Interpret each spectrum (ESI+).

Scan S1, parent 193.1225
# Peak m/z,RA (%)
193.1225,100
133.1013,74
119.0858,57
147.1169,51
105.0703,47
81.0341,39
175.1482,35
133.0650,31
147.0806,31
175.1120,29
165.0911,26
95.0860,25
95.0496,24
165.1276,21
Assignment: Composition C12H17O2+; not identified further. Confidence 1.00. It comes off at 7.9 min.
Fragment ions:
- 81.0341: C5H5O+ loss of C7H12O
- 95.0496: C6H7O+ loss of C6H10O
- 95.0860: C7H11+ loss of C5H6O2
- 105.0703: C8H9+ loss of C4H8O2
- 119.0858: C9H11+ loss of C3H6O2
- 133.0650: C9H9O+ loss of C3H8O
- 133.1013: C10H13+ loss of C2H4O2
- 147.0806: C10H11O+ loss of C2H6O
- 147.1169: C11H15+ loss of CH2O2
- 165.0911: C10H13O2+ loss of C2H4
- 165.1276: C11H17O+ loss of CO
- 175.1120: C12H15O+ loss of H2O
- 193.1225: precursor

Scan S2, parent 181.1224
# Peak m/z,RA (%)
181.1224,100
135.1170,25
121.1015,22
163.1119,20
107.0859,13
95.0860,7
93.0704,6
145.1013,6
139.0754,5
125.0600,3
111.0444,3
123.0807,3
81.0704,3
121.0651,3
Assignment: Neutral formula C11H16O2 ([M+H]+); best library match Dihydroactinidiolide, SMILES CC1(C)CCCC2(C)OC(=O)C=C12. It comes off at 7.9 min.
Fragment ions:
- 81.0704: C6H9+ loss of C5H8O2
- 93.0704: C7H9+ loss of C4H8O2
- 95.0860: C7H11+ loss of C4H6O2
- 107.0859: C8H11+ loss of C3H6O2
- 111.0444: C6H7O2+ loss of C5H10
- 121.0651: C8H9O+ loss of C3H8O
- 121.1015: C9H13+ loss of C2H4O2
- 123.0807: C8H11O+ loss of C3H6O
- 125.0600: C7H9O2+ loss of C4H8
- 135.1170: C10H15+ loss of CH2O2
- 139.0754: C8H11O2+ loss of C3H6
- 145.1013: C11H13+ loss of 2 H2O
- 163.1119: C11H15O+ loss of H2O
- 181.1224: precursor

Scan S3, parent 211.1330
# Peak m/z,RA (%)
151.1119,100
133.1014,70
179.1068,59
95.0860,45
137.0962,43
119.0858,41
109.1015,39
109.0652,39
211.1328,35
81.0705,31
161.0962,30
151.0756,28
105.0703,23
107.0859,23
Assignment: Composition C12H19O3+; not identified further. Confidence 1.00. It comes off at 8.0 min.
Fragment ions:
- 81.0705: C6H9+ loss of C6H10O3
- 95.0860: C7H11+ loss of C5H8O3
- 105.0703: C8H9+ loss of C4H10O3
- 107.0859: C8H11+ loss of C4H8O3
- 109.0652: C7H9O+ loss of C5H10O2
- 109.1015: C8H13+ loss of C4H6O3
- 119.0858: C9H11+ loss of C3H8O3
- 133.1014: C10H13+ loss of C2H6O3
- 137.0962: C9H13O+ loss of C3H6O2
- 151.0756: C9H11O2+ loss of C3H8O
- 151.1119: C10H15O+ loss of C2H4O2
- 161.0962: C11H13O+ loss of CH6O2
- 179.1068: C11H15O2+ loss of CH4O
- 211.1328: precursor

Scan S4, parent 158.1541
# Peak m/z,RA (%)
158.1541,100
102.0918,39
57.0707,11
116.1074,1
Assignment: Likely formula C9H19NO ([M+H]+, ion C9H20NO+). Confidence 0.98. It comes off at 8.0 min.
Fragment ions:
- 57.0707: C4H9+ loss of C5H11NO
- 102.0918: C5H12NO+ loss of C4H8
- 158.1541: precursor

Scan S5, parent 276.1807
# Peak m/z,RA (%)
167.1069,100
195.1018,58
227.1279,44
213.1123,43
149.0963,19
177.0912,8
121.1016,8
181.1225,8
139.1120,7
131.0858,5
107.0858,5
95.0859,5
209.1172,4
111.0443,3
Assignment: Likely formula C13H22O5 ([M+NH4]+, ion C13H26NO5+). Confidence 1.00. It comes off at 8.0 min.
Fragment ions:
- 95.0859: C7H11+ loss of C6H15NO5
- 107.0858: C8H11+ loss of C5H15NO5
- 121.1016: C9H13+ loss of C4H13NO5
- 131.0858: C10H11+ loss of C3H15NO5
- 139.1120: C9H15O+ loss of C4H11NO4
- 149.0963: C10H13O+ loss of C3H13NO4
- 167.1069: C10H15O2+ loss of C3H11NO3
- 177.0912: C11H13O2+ loss of C2H13NO3
- 181.1225: C11H17O2+ loss of C2H9NO3
- 195.1018: C11H15O3+ loss of C2H11NO2
- 213.1123: C11H17O4+ loss of C2H9NO
- 227.1279: C12H19O4+ loss of CH7NO
Candidates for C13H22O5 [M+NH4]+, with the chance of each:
- dimethyl 4-oxoundecanedioate, COC(=O)CCCCCCC(=O)CCC(=O)OC (0.43)
- dimethyl 6-oxoundecanedioate, COC(=O)CCCCC(=O)CCCCC(=O)OC (0.09)
- dimethyl 5-oxoundecanedioate, COC(=O)CCCCCC(=O)CCCC(=O)OC (0.06)
- dimethyl 2-(4-oxobutyl)heptanedioate, COC(=O)CCCCC(CCCC=O)C(=O)OC (0.06)
- not listed (0.36)

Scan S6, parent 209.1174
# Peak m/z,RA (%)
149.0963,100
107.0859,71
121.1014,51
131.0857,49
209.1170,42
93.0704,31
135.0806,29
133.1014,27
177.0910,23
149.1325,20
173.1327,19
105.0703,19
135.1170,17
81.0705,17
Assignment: Level 3: related to the [M+H-2H2O]+ ion of Dihydrojasmonic Acid, CCCCCC1C(=O)CCC1CC(=O)O, with +O2 (+31.9898 Da). Ion formula C12H17O3+. Treat the relationship as a lead only. It comes off at 8.0 min.
Fragment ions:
- 81.0705: C6H9+ loss of C6H8O3
- 93.0704: C7H9+ loss of C5H8O3
- 105.0703: C8H9+ loss of C4H8O3
- 107.0859: C8H11+ loss of C4H6O3
- 121.1014: C9H13+ loss of C3H4O3
- 131.0857: C10H11+ loss of C2H6O3
- 133.1014: C10H13+ loss of C2H4O3
- 135.0806: C9H11O+ loss of C3H6O2
- 135.1170: C10H15+ loss of C2H2O3
- 149.0963: C10H13O+ loss of C2H4O2
- 209.1170: precursor

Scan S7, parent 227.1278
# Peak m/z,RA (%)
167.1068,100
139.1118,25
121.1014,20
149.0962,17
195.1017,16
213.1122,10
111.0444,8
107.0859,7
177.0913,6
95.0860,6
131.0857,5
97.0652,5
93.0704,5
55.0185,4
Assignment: Composition C12H19O4+; not identified further. Confidence 1.00. It comes off at 8.0 min.
Fragment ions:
- 55.0185: C3H3O+ loss of C9H16O3
- 93.0704: C7H9+ loss of C5H10O4
- 95.0860: C7H11+ loss of C5H8O4
- 97.0652: C6H9O+ loss of C6H10O3
- 107.0859: C8H11+ loss of C4H8O4
- 111.0444: C6H7O2+ loss of C6H12O2
- 121.1014: C9H13+ loss of C3H6O4
- 131.0857: C10H11+ loss of C2H8O4
- 139.1118: C9H15O+ loss of C3H4O3
- 149.0962: C10H13O+ loss of C2H6O3
- 167.1068: C10H15O2+ loss of C2H4O2
- 177.0913: C11H13O2+ loss of CH6O2
- 195.1017: C11H15O3+ loss of CH4O
- 213.1122: C11H17O4+ loss of CH2

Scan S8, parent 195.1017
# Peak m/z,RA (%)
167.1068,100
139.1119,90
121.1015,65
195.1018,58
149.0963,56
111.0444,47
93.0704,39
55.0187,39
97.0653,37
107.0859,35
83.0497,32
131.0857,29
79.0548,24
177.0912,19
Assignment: Composition C11H15O3+; not identified further. Confidence 1.00. It comes off at 8.0 min.
Fragment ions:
- 55.0187: C3H3O+ loss of C8H12O2
- 79.0548: C6H7+ loss of C5H8O3
- 83.0497: C5H7O+ loss of C6H8O2
- 93.0704: C7H9+ loss of C4H6O3
- 97.0653: C6H9O+ loss of C5H6O2
- 107.0859: C8H11+ loss of C3H4O3
- 111.0444: C6H7O2+ loss of C5H8O
- 121.1015: C9H13+ loss of C2H2O3
- 131.0857: C10H11+ loss of CH2O2 + H2O
- 139.1119: C9H15O+ loss of C2O2
- 149.0963: C10H13O+ loss of CH2O2
- 167.1068: C10H15O2+ loss of CO
- 177.0912: C11H13O2+ loss of H2O
- 195.1018: precursor

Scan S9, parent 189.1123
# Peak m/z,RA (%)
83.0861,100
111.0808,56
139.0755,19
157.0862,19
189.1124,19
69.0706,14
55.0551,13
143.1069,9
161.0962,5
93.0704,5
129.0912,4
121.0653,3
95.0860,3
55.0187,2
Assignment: Composition C9H17O4+; not identified further. Confidence 1.00. It comes off at 8.0 min.
Fragment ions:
- 55.0551: C4H7+ loss of C5H10O4
- 69.0706: C5H9+ loss of C4H8O4
- 83.0861: C6H11+ loss of C3H6O4
- 93.0704: C7H9+ loss of C2H8O4
- 111.0808: C7H11O+ loss of C2H6O3
- 129.0912: C7H13O2+ loss of C2H4O2
- 139.0755: C8H11O2+ loss of CH6O2
- 143.1069: C8H15O2+ loss of CH2O2
- 157.0862: C8H13O3+ loss of CH4O
- 189.1124: precursor

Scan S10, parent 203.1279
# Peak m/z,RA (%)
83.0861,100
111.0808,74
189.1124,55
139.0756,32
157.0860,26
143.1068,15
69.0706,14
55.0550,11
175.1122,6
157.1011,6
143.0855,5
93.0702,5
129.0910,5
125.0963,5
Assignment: Likely formula C10H18O4 ([M+H]+, ion C10H19O4+). Confidence 0.97. It comes off at 8.0 min.
Fragment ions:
- 55.0550: C4H7+ loss of C6H12O4
- 69.0706: C5H9+ loss of C5H10O4
- 83.0861: C6H11+ loss of C4H8O4
- 93.0702: C7H9+ loss of C3H10O4
- 111.0808: C7H11O+ loss of C3H8O3
- 125.0963: C8H13O+ loss of C2H6O3
- 129.0910: C7H13O2+ loss of C3H6O2
- 139.0756: C8H11O2+ loss of C2H8O2
- 143.1068: C8H15O2+ loss of C2H4O2
- 157.0860: C8H13O3+ loss of C2H6O
- 189.1124: C9H17O4+ loss of CH2
Candidates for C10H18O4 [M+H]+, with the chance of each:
- 8-ethoxy-8-oxooctanoic acid, CCOC(=O)CCCCCCC(=O)O (0.18)
- Dimethyl suberate, COC(=O)CCCCCCC(=O)OC (0.13)
- Sebacic acid, O=C(O)CCCCCCCCC(=O)O (0.09)
- COC(=O)CCCCCCCC(=O)O (0.08)
- not listed (0.52)

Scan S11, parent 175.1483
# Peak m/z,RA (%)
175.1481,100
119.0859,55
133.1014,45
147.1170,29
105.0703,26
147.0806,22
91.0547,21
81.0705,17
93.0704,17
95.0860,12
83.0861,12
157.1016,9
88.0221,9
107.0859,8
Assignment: Composition C13H19+; not identified further. Possibly formed in the source. Confidence 1.00. It comes off at 8.1 min.
Fragment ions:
- 81.0705: C6H9+ loss of C7H10
- 83.0861: C6H11+ loss of C7H8
- 91.0547: C7H7+ loss of C6H12
- 93.0704: C7H9+ loss of C6H10
- 95.0860: C7H11+ loss of C6H8
- 105.0703: C8H9+ loss of C5H10
- 107.0859: C8H11+ loss of C5H8
- 119.0859: C9H11+ loss of C4H8
- 133.1014: C10H13+ loss of C3H6
- 147.1170: C11H15+ loss of C2H4
- 175.1481: precursor

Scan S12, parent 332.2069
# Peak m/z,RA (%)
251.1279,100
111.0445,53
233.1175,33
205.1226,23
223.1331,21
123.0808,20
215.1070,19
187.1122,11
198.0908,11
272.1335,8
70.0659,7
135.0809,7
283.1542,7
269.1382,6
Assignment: Likely formula C16H26O6 ([M+NH4]+, ion C16H30NO6+). Confidence 0.97. It comes off at 8.1 min.
Fragment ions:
- 111.0445: C6H7O2+
- 123.0808: C8H11O+
- 135.0809: C9H11O+ loss of C7H19NO5
- 187.1122: C13H15O+ loss of C3H15NO5
- 205.1226: C13H17O2+ loss of C3H13NO4
- 215.1070: C14H15O2+ loss of C2H15NO4
- 223.1331: C13H19O3+ loss of C3H11NO3
- 233.1175: C14H17O3+ loss of C2H13NO3
- 251.1279: C14H19O4+ loss of C2H11NO2
- 283.1542: C15H23O5+ loss of CH7NO

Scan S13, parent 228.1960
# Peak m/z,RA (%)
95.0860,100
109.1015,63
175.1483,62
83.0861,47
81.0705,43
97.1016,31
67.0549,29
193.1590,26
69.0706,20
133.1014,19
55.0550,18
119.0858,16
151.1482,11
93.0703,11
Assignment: Composition C13H26NO2+; not identified further. Confidence 1.00. It comes off at 8.1 min.
Fragment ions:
- 55.0550: C4H7+ loss of C9H19NO2
- 67.0549: C5H7+ loss of C8H19NO2
- 69.0706: C5H9+ loss of C8H17NO2
- 81.0705: C6H9+ loss of C7H17NO2
- 83.0861: C6H11+ loss of C7H15NO2
- 93.0703: C7H9+ loss of C6H17NO2
- 95.0860: C7H11+ loss of C6H15NO2
- 97.1016: C7H13+ loss of C6H13NO2
- 109.1015: C8H13+ loss of C5H13NO2
- 119.0858: C9H11+ loss of C4H15NO2
- 133.1014: C10H13+ loss of C3H13NO2
- 151.1482: C11H19+ loss of C2H7NO2
- 175.1483: C13H19+ loss of 2 H2O + NH3
- 193.1590: C13H21O+ loss of H2O + NH3

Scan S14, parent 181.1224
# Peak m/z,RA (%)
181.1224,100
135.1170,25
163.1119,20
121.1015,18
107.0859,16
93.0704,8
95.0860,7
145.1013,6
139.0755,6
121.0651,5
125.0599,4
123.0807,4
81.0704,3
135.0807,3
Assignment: Level 2: Dihydroactinidiolide | C11H16O2 | [M+H]+ | CC1(C)CCCC2(C)OC(=O)C=C12. It comes off at 8.1 min.
Fragment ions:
- 81.0704: C6H9+ loss of C5H8O2
- 93.0704: C7H9+ loss of C4H8O2
- 95.0860: C7H11+ loss of C4H6O2
- 107.0859: C8H11+ loss of C3H6O2
- 121.0651: C8H9O+ loss of C3H8O
- 121.1015: C9H13+ loss of C2H4O2
- 123.0807: C8H11O+ loss of C3H6O
- 125.0599: C7H9O2+ loss of C4H8
- 135.1170: C10H15+ loss of CH2O2
- 139.0755: C8H11O2+ loss of C3H6
- 145.1013: C11H13+ loss of 2 H2O
- 163.1119: C11H15O+ loss of H2O
- 181.1224: precursor

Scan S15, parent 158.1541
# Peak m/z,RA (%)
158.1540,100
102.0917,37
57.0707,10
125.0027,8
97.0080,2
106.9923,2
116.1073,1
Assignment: Likely formula C9H19NO ([M+H]+, ion C9H20NO+). Confidence 0.95. It comes off at 8.1 min.
Fragment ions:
- 57.0707: C4H9+ loss of C5H11NO
- 102.0917: C5H12NO+ loss of C4H8
- 158.1540: precursor

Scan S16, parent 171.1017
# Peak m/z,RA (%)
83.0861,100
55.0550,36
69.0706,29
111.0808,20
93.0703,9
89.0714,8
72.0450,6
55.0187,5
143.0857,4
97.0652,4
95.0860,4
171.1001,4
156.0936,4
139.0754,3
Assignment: Composition C9H15O3+; not identified further. Confidence 1.00. It comes off at 8.1 min.
Fragment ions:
- 55.0187: C3H3O+ loss of C6H12O2
- 55.0550: C4H7+ loss of C5H8O3
- 69.0706: C5H9+ loss of C4H6O3
- 83.0861: C6H11+ loss of C3H4O3
- 93.0703: C7H9+ loss of C2H6O3
- 97.0652: C6H9O+ loss of C3H6O2
- 111.0808: C7H11O+ loss of C2H4O2
- 171.1001: precursor

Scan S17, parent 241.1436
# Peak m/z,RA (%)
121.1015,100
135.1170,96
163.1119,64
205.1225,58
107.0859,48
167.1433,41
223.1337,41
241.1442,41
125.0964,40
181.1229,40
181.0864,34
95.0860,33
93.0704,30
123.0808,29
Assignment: Likely formula C13H20O4 ([M+H]+, ion C13H21O4+). Confidence 0.93. It comes off at 8.2 min.
Fragment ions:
- 93.0704: C7H9+ loss of C6H12O4
- 95.0860: C7H11+ loss of C6H10O4
- 107.0859: C8H11+ loss of C5H10O4
- 121.1015: C9H13+ loss of C4H8O4
- 123.0808: C8H11O+ loss of C5H10O3
- 125.0964: C8H13O+ loss of C5H8O3
- 135.1170: C10H15+ loss of C3H6O4
- 163.1119: C11H15O+ loss of C2H6O3
- 167.1433: C11H19O+ loss of C2H2O3
- 181.0864: C10H13O3+ loss of C3H8O
- 181.1229: C11H17O2+ loss of C2H4O2
- 205.1225: C13H17O2+ loss of 2 H2O
- 223.1337: C13H19O3+ loss of H2O
- 241.1442: precursor

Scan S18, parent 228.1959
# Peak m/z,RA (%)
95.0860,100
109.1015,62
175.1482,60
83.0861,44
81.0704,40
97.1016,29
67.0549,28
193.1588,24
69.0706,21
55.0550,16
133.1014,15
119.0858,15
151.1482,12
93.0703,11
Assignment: Composition C13H26NO2+; not identified further. Class: Fatty Acyls. Confidence 1.00. It comes off at 8.2 min.
Fragment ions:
- 55.0550: C4H7+ loss of C9H19NO2
- 67.0549: C5H7+ loss of C8H19NO2
- 69.0706: C5H9+ loss of C8H17NO2
- 81.0704: C6H9+ loss of C7H17NO2
- 83.0861: C6H11+ loss of C7H15NO2
- 93.0703: C7H9+ loss of C6H17NO2
- 95.0860: C7H11+ loss of C6H15NO2
- 97.1016: C7H13+ loss of C6H13NO2
- 109.1015: C8H13+ loss of C5H13NO2
- 119.0858: C9H11+ loss of C4H15NO2
- 133.1014: C10H13+ loss of C3H13NO2
- 151.1482: C11H19+ loss of C2H7NO2
- 175.1482: C13H19+ loss of 2 H2O + NH3
- 193.1588: C13H21O+ loss of H2O + NH3

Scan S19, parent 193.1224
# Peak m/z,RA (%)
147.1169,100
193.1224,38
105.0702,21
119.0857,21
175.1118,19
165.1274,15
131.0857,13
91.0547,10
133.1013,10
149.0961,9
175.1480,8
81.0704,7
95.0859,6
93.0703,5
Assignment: Composition C12H17O2+; not identified further. Confidence 1.00. It comes off at 8.2 min.
Fragment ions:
- 81.0704: C6H9+ loss of C6H8O2
- 91.0547: C7H7+ loss of C5H10O2
- 93.0703: C7H9+ loss of C5H8O2
- 95.0859: C7H11+ loss of C5H6O2
- 105.0702: C8H9+ loss of C4H8O2
- 119.0857: C9H11+ loss of C3H6O2
- 131.0857: C10H11+ loss of C2H6O2
- 133.1013: C10H13+ loss of C2H4O2
- 147.1169: C11H15+ loss of CH2O2
- 149.0961: C10H13O+ loss of C2H4O
- 165.1274: C11H17O+ loss of CO
- 175.1118: C12H15O+ loss of H2O
- 193.1224: precursor

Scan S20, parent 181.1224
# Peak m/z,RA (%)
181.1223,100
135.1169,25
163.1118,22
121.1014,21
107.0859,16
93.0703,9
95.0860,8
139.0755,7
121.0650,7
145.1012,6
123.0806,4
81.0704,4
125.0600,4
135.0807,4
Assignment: Putatively Dihydroactinidiolide (C11H16O2, [M+H]+): CC1(C)CCCC2(C)OC(=O)C=C12 May be an in-source fragment of S17. It comes off at 8.2 min.
Fragment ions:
- 81.0704: C6H9+ loss of C5H8O2
- 93.0703: C7H9+ loss of C4H8O2
- 95.0860: C7H11+ loss of C4H6O2
- 107.0859: C8H11+ loss of C3H6O2
- 121.0650: C8H9O+ loss of C3H8O
- 121.1014: C9H13+ loss of C2H4O2
- 123.0806: C8H11O+ loss of C3H6O
- 125.0600: C7H9O2+ loss of C4H8
- 135.1169: C10H15+ loss of CH2O2
- 139.0755: C8H11O2+ loss of C3H6
- 145.1012: C11H13+ loss of 2 H2O
- 163.1118: C11H15O+ loss of H2O
- 181.1223: precursor

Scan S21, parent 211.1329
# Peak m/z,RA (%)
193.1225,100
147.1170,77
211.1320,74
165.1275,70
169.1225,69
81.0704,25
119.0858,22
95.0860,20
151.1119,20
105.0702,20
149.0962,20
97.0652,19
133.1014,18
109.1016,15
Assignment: Formula C12H18O3, ion [M+H]+. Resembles Jasmonic acid (CCC=CCC1C(=O)CCC1CC(=O)O) but not peak for peak; possibly an isomer. It comes off at 8.2 min.
Fragment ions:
- 81.0704: C6H9+ loss of C6H10O3
- 95.0860: C7H11+ loss of C5H8O3
- 97.0652: C6H9O+ loss of C6H10O2
- 105.0702: C8H9+ loss of C4H10O3
- 109.1016: C8H13+ loss of C4H6O3
- 119.0858: C9H11+ loss of C3H8O3
- 133.1014: C10H13+ loss of C2H6O3
- 147.1170: C11H15+ loss of CH2O2 + H2O
- 149.0962: C10H13O+ loss of C2H6O2
- 151.1119: C10H15O+ loss of C2H4O2
- 165.1275: C11H17O+ loss of CH2O2
- 169.1225: C10H17O2+ loss of C2H2O
- 193.1225: C12H17O2+ loss of H2O
- 211.1320: precursor

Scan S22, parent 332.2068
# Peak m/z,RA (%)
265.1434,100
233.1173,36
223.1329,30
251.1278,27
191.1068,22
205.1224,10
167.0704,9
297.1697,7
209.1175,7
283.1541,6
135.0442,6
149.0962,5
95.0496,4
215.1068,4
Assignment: Likely formula C16H26O6 ([M+NH4]+, ion C16H30NO6+). Confidence 1.00. It comes off at 8.2 min.
Fragment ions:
- 95.0496: C6H7O+
- 135.0442: C8H7O2+ loss of C8H23NO4
- 149.0962: C10H13O+ loss of C6H17NO5
- 167.0704: C9H11O3+ loss of C7H19NO3
- 205.1224: C13H17O2+ loss of C3H13NO4
- 215.1068: C14H15O2+ loss of C2H15NO4
- 223.1329: C13H19O3+ loss of C3H11NO3
- 233.1173: C14H17O3+ loss of C2H13NO3
- 251.1278: C14H19O4+ loss of C2H11NO2
- 265.1434: C15H21O4+ loss of CH9NO2
- 283.1541: C15H23O5+ loss of CH7NO
- 297.1697: C16H25O5+ loss of H2O + NH3

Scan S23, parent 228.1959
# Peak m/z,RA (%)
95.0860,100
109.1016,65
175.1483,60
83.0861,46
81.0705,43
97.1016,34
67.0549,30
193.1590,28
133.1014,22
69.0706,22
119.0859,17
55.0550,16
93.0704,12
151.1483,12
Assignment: Composition C13H26NO2+; not identified further. Confidence 1.00. It comes off at 8.3 min.
Fragment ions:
- 55.0550: C4H7+ loss of C9H19NO2
- 67.0549: C5H7+ loss of C8H19NO2
- 69.0706: C5H9+ loss of C8H17NO2
- 81.0705: C6H9+ loss of C7H17NO2
- 83.0861: C6H11+ loss of C7H15NO2
- 93.0704: C7H9+ loss of C6H17NO2
- 95.0860: C7H11+ loss of C6H15NO2
- 97.1016: C7H13+ loss of C6H13NO2
- 109.1016: C8H13+ loss of C5H13NO2
- 119.0859: C9H11+ loss of C4H15NO2
- 133.1014: C10H13+ loss of C3H13NO2
- 151.1483: C11H19+ loss of C2H7NO2
- 175.1483: C13H19+ loss of 2 H2O + NH3
- 193.1590: C13H21O+ loss of H2O + NH3

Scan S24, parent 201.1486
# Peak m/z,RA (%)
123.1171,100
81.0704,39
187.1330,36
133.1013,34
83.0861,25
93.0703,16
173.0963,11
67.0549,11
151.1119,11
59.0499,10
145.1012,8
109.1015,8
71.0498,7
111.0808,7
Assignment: Likely formula C11H20O3 ([M+H]+, ion C11H21O3+). Confidence 0.97. It comes off at 8.3 min.
Fragment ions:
- 59.0499: C3H7O+ loss of C8H14O2
- 67.0549: C5H7+ loss of C6H14O3
- 71.0498: C4H7O+ loss of C7H14O2
- 81.0704: C6H9+ loss of C5H12O3
- 83.0861: C6H11+ loss of C5H10O3
- 93.0703: C7H9+ loss of C4H12O3
- 109.1015: C8H13+ loss of C3H8O3
- 111.0808: C7H11O+ loss of C4H10O2
- 123.1171: C9H15+ loss of C2H6O3
- 133.1013: C10H13+ loss of CH8O3
- 151.1119: C10H15O+ loss of CH6O2
- 187.1330: C10H19O3+ loss of CH2
Candidates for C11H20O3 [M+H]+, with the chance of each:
- Methyl 9-oxodecanoate, COC(=O)CCCCCCCC(C)=O (0.43)
- methyl (2S,4S,6R)-2,4,6-trimethyl-7-oxoheptanoate, COC(=O)C(C)CC(C)CC(C)C=O (0.05)
- not listed (0.52)

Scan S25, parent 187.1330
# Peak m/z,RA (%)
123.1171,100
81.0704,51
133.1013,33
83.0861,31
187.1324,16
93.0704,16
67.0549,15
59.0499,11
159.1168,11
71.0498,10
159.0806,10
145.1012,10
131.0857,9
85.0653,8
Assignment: Composition C10H19O3+; not identified further. Possibly formed in the source. Confidence 1.00. It comes off at 8.3 min.
Fragment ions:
- 59.0499: C3H7O+ loss of C7H12O2
- 67.0549: C5H7+ loss of C5H12O3
- 71.0498: C4H7O+ loss of C6H12O2
- 81.0704: C6H9+ loss of C4H10O3
- 83.0861: C6H11+ loss of C4H8O3
- 85.0653: C5H9O+ loss of C5H10O2
- 93.0704: C7H9+ loss of C3H10O3
- 123.1171: C9H15+ loss of CH2O2 + H2O
- 133.1013: C10H13+ loss of 3 H2O
- 187.1324: precursor

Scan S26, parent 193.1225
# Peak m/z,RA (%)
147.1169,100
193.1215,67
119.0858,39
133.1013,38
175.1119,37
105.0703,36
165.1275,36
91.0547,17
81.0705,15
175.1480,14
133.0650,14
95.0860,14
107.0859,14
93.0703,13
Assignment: Composition C12H17O2+; not identified further. Confidence 1.00. It comes off at 8.3 min.
Fragment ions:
- 81.0705: C6H9+ loss of C6H8O2
- 91.0547: C7H7+ loss of C5H10O2
- 93.0703: C7H9+ loss of C5H8O2
- 95.0860: C7H11+ loss of C5H6O2
- 105.0703: C8H9+ loss of C4H8O2
- 107.0859: C8H11+ loss of C4H6O2
- 119.0858: C9H11+ loss of C3H6O2
- 133.0650: C9H9O+ loss of C3H8O
- 133.1013: C10H13+ loss of C2H4O2
- 147.1169: C11H15+ loss of CH2O2
- 165.1275: C11H17O+ loss of CO
- 175.1119: C12H15O+ loss of H2O
- 193.1215: precursor

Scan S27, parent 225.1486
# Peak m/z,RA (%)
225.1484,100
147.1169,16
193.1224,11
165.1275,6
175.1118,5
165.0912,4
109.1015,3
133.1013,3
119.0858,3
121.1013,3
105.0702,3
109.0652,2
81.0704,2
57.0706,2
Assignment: Composition C13H21O3+; not identified further. Confidence 1.00. It comes off at 8.3 min.
Fragment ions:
- 57.0706: C4H9+ loss of C9H12O3
- 81.0704: C6H9+ loss of C7H12O3
- 105.0702: C8H9+ loss of C5H12O3
- 109.0652: C7H9O+ loss of C6H12O2
- 109.1015: C8H13+ loss of C5H8O3
- 119.0858: C9H11+ loss of C4H10O3
- 121.1013: C9H13+ loss of C4H8O3
- 133.1013: C10H13+ loss of C3H8O3
- 147.1169: C11H15+ loss of C2H6O3
- 165.0912: C10H13O2+ loss of C3H8O
- 165.1275: C11H17O+ loss of C2H4O2
- 175.1118: C12H15O+ loss of CH6O2
- 193.1224: C12H17O2+ loss of CH4O
- 225.1484: precursor

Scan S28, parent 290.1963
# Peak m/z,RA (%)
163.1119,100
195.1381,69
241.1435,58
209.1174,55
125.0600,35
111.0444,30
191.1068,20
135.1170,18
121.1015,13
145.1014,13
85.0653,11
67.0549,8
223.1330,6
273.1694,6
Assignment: Likely formula C14H24O5 ([M+NH4]+, ion C14H28NO5+). Confidence 0.99. It comes off at 8.3 min.
Fragment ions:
- 67.0549: C5H7+
- 85.0653: C5H9O+
- 111.0444: C6H7O2+ loss of C8H21NO3
- 121.1015: C9H13+ loss of C5H15NO5
- 125.0600: C7H9O2+ loss of C7H19NO3
- 135.1170: C10H15+ loss of C4H13NO5
- 145.1014: C11H13+ loss of C3H15NO5
- 163.1119: C11H15O+ loss of C3H13NO4
- 191.1068: C12H15O2+ loss of C2H13NO3
- 195.1381: C12H19O2+ loss of C2H9NO3
- 209.1174: C12H17O3+ loss of C2H11NO2
- 223.1330: C13H19O3+ loss of CH9NO2
- 241.1435: C13H21O4+ loss of CH7NO
Candidates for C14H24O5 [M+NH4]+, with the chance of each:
- dimethyl 6-oxododecanedioate, COC(=O)CCCCCC(=O)CCCCC(=O)OC (0.10)
- not listed (0.90)

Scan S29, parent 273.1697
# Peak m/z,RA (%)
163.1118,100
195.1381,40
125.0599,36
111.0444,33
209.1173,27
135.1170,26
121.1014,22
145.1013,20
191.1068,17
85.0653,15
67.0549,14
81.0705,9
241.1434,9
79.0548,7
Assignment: Likely formula C14H24O5 ([M+H]+, ion C14H25O5+). Confidence 0.97. It comes off at 8.3 min.
Fragment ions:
- 67.0549: C5H7+
- 79.0548: C6H7+ loss of C8H18O5
- 81.0705: C6H9+ loss of C8H16O5
- 85.0653: C5H9O+ loss of C9H16O4
- 111.0444: C6H7O2+ loss of C8H18O3
- 121.1014: C9H13+ loss of C5H12O5
- 125.0599: C7H9O2+ loss of C7H16O3
- 135.1170: C10H15+ loss of C4H10O5
- 145.1013: C11H13+ loss of C3H12O5
- 163.1118: C11H15O+ loss of C3H10O4
- 191.1068: C12H15O2+ loss of C2H10O3
- 195.1381: C12H19O2+ loss of C2H6O3
- 209.1173: C12H17O3+ loss of C2H8O2
- 241.1434: C13H21O4+ loss of CH4O

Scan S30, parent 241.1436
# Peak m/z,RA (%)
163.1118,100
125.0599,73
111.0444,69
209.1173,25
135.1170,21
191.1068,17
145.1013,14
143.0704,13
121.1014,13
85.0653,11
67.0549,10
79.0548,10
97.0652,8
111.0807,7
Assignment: Composition C13H21O4+; not identified further. Confidence 0.99. It comes off at 8.3 min.
Fragment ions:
- 67.0549: C5H7+ loss of C8H14O4
- 79.0548: C6H7+ loss of C7H14O4
- 85.0653: C5H9O+ loss of C8H12O3
- 97.0652: C6H9O+ loss of C7H12O3
- 111.0444: C6H7O2+ loss of C7H14O2
- 111.0807: C7H11O+ loss of C6H10O3
- 121.1014: C9H13+ loss of C4H8O4
- 125.0599: C7H9O2+ loss of C6H12O2
- 135.1170: C10H15+ loss of C3H6O4
- 143.0704: C7H11O3+ loss of C6H10O
- 145.1013: C11H13+ loss of C2H8O4
- 163.1118: C11H15O+ loss of C2H6O3
- 191.1068: C12H15O2+ loss of CH6O2
- 209.1173: C12H17O3+ loss of CH4O

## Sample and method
Source given for the study: dissolved organic matter
MS platform: Q Exactive Plus
Preparation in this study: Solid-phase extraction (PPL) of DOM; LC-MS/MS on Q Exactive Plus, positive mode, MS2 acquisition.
Material: dissolved organic matter, PPL extract
Study: NIOZ data for DOM interlaboratory study
Keywords: NIOZ DOM interlaboratory study data
